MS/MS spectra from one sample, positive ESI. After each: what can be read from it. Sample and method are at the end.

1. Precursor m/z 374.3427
374.342[523] precursor
122.096[147] C8H12N+
105.070[999] C8H9+
79.054[32]
ID: Ion C25H44NO+, likely [M+H]+ of C25H43NO; structure open. Likely class: Fatty Acyls. Estimated probability 1.00. Elutes at 1123 s.

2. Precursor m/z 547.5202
547.517[364] precursor
227.212[170] C13H27N2O+
210.185[999] C13H24NO+
121.101[40]
95.086[77] C7H11+
81.070[54] C6H9+
ID: Formula only (level 4): ion C35H67N2O2+; adduct uncertain. Elutes at 1185 s.

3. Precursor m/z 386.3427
386.342[863] precursor
148.076[20]
122.096[180] C8H12N+
106.073[87]
105.070[999] C8H9+
103.054[33]
97.101[20]
95.086[25]
83.086[30]
79.054[38]
ID: Composition C26H44NO+; not identified further. Estimated probability 1.00. Elutes at 1094 s.

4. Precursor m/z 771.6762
386.342[999] C26H44NO+
289.215[15]
122.097[215] C8H12N+
105.070[121] C8H9+
ID: Composition C52H87N2O2+; not identified further. Estimated probability 0.97. Elutes at 1097 s.

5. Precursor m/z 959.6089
959.608[144] precursor
481.313[234]
480.309[999]
462.299[45]
419.257[32]
340.293[148]
339.290[665] C21H39O3+
308.295[50] C20H38NO+
216.063[41] C5H15NO6P+
155.010[26]
ID: Composition C46H93N2O14P2+; not identified further. Likely class: Glycerophospholipids. Estimated probability 0.97. Elutes at 778 s.

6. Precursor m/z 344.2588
344.259[165] precursor
136.076[999] C8H10NO+
119.049[147] C8H7O+
95.085[20]
91.054[162] C7H7+
81.070[18]
ID: Composition C22H34NO2+; not identified further. Estimated probability 1.00. Elutes at 862 s.

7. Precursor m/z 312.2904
312.289[999] precursor
295.263[94] C19H35O2+ loss of NH3
251.237[19] C17H31O+ loss of C2H7NO
121.101[67] C9H13+
109.101[48] C8H13+
97.101[59] C7H13+
95.086[161] C7H11+
83.085[129] C6H11+
ID: Composition C19H38NO2+; not identified further. Estimated probability 1.00. Elutes at 856 s.

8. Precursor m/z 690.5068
313.275[44] C19H37O3+
308.295[30]
282.279[363] C18H36NO+
280.264[999] C18H34NO+
254.248[108] C16H32NO+
ID: Composition C37H73NO8P+; not identified further. Likely class: Glycerophospholipids. Estimated probability 0.95. Elutes at 1162 s.

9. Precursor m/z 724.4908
724.493[748] precursor
583.472[999] C38H63O4+
550.491[280]
135.117[149] C10H15+
131.086[255] C10H11+
117.070[150] C9H9+
109.101[163] C8H13+
95.086[297] C7H11+
91.054[464] C7H7+
81.070[227] C6H9+
ID: PE 35:5, C40H70NO8P, [M+H]+; phosphatidylethanolamine by its class-specific fragments. Elutes at 1207 s.

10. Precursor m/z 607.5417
607.540[105] precursor
351.300[73] C21H39N2O2+
133.097[45] C5H13N2O2+
115.086[999] C5H11N2O+
70.065[174] C4H8N+
ID: Composition C37H71N2O4+; not identified further. Another ion of the same compound would help confirm this. Estimated probability 0.97. Elutes at 1409 s.

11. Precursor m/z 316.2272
316.227[253] precursor
136.076[999] C8H10NO+
119.049[140] C8H7O+
95.086[30]
91.054[217] C7H7+
79.054[30]
ID: Composition C20H30NO2+; not identified further. Estimated probability 0.99. Elutes at 781 s.

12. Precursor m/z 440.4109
440.410[999] precursor
340.321[302] C21H42NO2+
283.263[600] C18H35O2+
102.091[366] C5H12NO+
85.064[116] C5H9O+
81.069[47] C6H9+
ID: Composition C27H54NO3+; not identified further. Estimated probability 0.95. Elutes at 899 s.

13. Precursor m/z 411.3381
411.337[181] precursor
161.107[115] C10H13N2+
144.081[999] C10H10N+
117.070[16]
ID: Ion C27H43N2O+, likely [M+H]+ of C27H42N2O; structure open. Likely class: Indoles and derivatives. Estimated probability 0.99. Elutes at 1028 s.

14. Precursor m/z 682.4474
682.444[448] precursor
541.425[999] C35H57O4+
252.232[61] C16H30NO+
171.117[47] C13H15+
145.101[55] C11H13+
131.086[266] C10H11+
121.101[136] C9H13+
117.070[120] C9H9+
105.071[107] C8H9+
91.054[378] C7H7+
ID: Fragments are those of a phosphatidylethanolamine. Mass fits PE 32:5, C37H64NO8P, as [M+H]+. Elutes at 1071 s.

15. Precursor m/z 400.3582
400.357[486] precursor
338.342[28]
122.096[196] C8H12N+
105.070[999] C8H9+
95.085[19]
83.085[33]
79.054[34]
69.070[17]
ID: Ion C27H46NO+, likely [M+H]+ of C27H45NO; structure open. Estimated probability 0.95. Elutes at 1135 s.

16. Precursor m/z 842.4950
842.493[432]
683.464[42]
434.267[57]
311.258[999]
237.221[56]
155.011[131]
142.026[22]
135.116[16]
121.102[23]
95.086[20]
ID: No annotation. Elutes at 1019 s.

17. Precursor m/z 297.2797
297.279[352] precursor
265.253[891] C18H33O+ loss of CH4O
247.242[999] C18H31+ loss of CH6O2
135.117[410] C10H15+
121.101[398] C9H13+
107.086[366] C8H11+
97.101[470] C7H13+
95.086[457] C7H11+
83.086[460] C6H11+
81.070[385] C6H9+
ID: Composition C19H37O2+; not identified further. Likely class: Fatty Acyls. Estimated probability 1.00. Elutes at 1155 s.

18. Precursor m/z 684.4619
684.458[465] precursor
543.440[999] C35H59O4+
359.030[80]
274.217[83] C18H28NO+
131.085[268] C10H11+
117.070[173] C9H9+
109.101[128] C8H13+
95.085[171] C7H11+
91.054[376] C7H7+
73.047[85]
ID: phosphatidylethanolamine; PE 32:4; C37H66NO8P; [M+H]+. Elutes at 1150 s.

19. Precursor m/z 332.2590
332.259[145] precursor
136.076[999] C8H10NO+
119.049[151] C8H7O+
95.085[21]
91.054[182] C7H7+
81.070[14]
ID: Composition C21H34NO2+; not identified further. Estimated probability 0.94. Elutes at 874 s.
Possible structures for C21H35NO3 [M+H-H2O]+ (probability): 12% CCCCCCCCCCCCC(=O)NCC(O)c1ccc(O)cc1 (in silico); 88% something else

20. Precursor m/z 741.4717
569.456[999]
311.260[90]
237.222[68]
131.085[221] C10H11+
121.101[105] C9H13+
115.087[364]
109.101[70] C8H13+
105.070[88] C8H9+
91.054[364] C7H7+
81.070[115] C6H9+
ID: Ion C40H70O10P+, likely [M+H]+ of C40H69O10P; structure open. Likely class: Glycerophospholipids. Estimated probability 0.97. Elutes at 1118 s.

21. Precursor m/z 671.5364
671.534[637] precursor
378.304[43]
133.098[85] C5H13N2O2+
115.086[999] C5H11N2O+
95.085[41] C7H11+
70.065[193] C4H8N+
ID: Ion C41H71N2O5+, likely [M+H]+ of C41H70N2O5; structure open. Estimated probability 0.98. Elutes at 1280 s.
Possible structures for C41H70N2O5 [M+H]+ (probability): 44% CCC=CCC=CCC=CCC=CCCCCC(=O)OC(C=CCCCCCCCC)CCCCCCC(=O)NC(CCCN)C(=O)O; 11% CCC=CCC=CCC=CCC=CCC=CCCCCCC(=O)OC(CCCCCC)CCCCCCC(=O)NC(CCCN)C(=O)O; 7% CCC=CCC=CCC=CCC=CCC=CCCCC(=O)OC(CCCCCCCC)CCCCCCC(=O)NC(CCCN)C(=O)O; 5% CCC=CCC=CCC=CCC=CCC=CCC(=O)OC(CCCCCCCCC)CCCCCCCC(=O)NC(CCCN)C(=O)O; 3% CCC=CCC=CCC=CCC=CCCCCC(=O)OCCCCCCCCC=CCCCCCCCC(=O)NC(CCCN)C(=O)O (in silico); 30% something else

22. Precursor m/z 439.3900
439.389[999] precursor
380.317[237] C23H42NO3+ loss of C3H9N
265.253[91] C18H33O+
121.101[107] C9H13+
109.101[50] C8H13+
97.101[165] C7H13+
95.085[108] C7H11+
83.086[191] C6H11+
70.065[63] C4H8N+
ID: Tentative composition C26H51N2O3+. Estimated probability 0.66. Elutes at 845 s.

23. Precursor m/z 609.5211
609.519[788] precursor
338.269[57] C20H36NO3+
319.275[25]
159.076[34]
133.097[64] C5H13N2O2+
115.086[999] C5H11N2O+
113.071[21]
95.086[39]
81.070[23]
70.065[261] C4H8N+
ID: Ion C36H69N2O5+, likely [M+H]+ of C36H68N2O5; structure open. Likely class: Carboxylic acids and derivatives. Estimated probability 0.98. Elutes at 1304 s.
Possible structures for C36H68N2O5 [M+H]+ (probability): 15% CCCCCCC=CCCCCCCCC(=O)OC(CCCCCCC)CCCCCCC(=O)NC(CCCN)C(=O)O; 4% CCCCCC=CCCCCCCCC(=O)OC(CCCCCCCC)CCCCCCC(=O)NC(CCCN)C(=O)O; 4% CCCCCCC=CCCCCCCCC(=O)OC(CCCCCCCCCCCC)CC(=O)NC(CCCN)C(=O)O (in silico); 3% CCCCCCC=CCCCCCCCC(=O)OC(CCCCCCCC)CCCCCC(=O)NC(CCCN)C(=O)O (in silico); 74% something else

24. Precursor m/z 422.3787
422.378[999] precursor
350.284[21] C25H36N+ loss of C5H12
336.270[155] C24H34N+ loss of C6H14
148.112[119] C10H14N+
134.096[332] C9H12N+
106.065[22] C7H8N+
ID: Ion C30H48N+, likely [M+H]+ of C30H47N; structure open. Likely class: Benzene and substituted derivatives. Estimated probability 0.72. Elutes at 1280 s.

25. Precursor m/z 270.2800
270.279[999] precursor
233.226[42]
135.117[35] C10H15+
111.080[28] C7H11O+
102.091[78] C5H12NO+
95.085[38] C7H11+
88.076[127] C4H10NO+
83.085[47] C6H11+
69.070[27] C5H9+
ID: Ion C17H36NO+, likely [M+H]+ of C17H35NO; structure open. Estimated probability 0.93. Elutes at 972 s.

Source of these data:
Organism: Vibrio
Mass spectrometer: impact II
Sample metadata: medium: agar; strain: Of-T6-17; extract: Lyophilized
Data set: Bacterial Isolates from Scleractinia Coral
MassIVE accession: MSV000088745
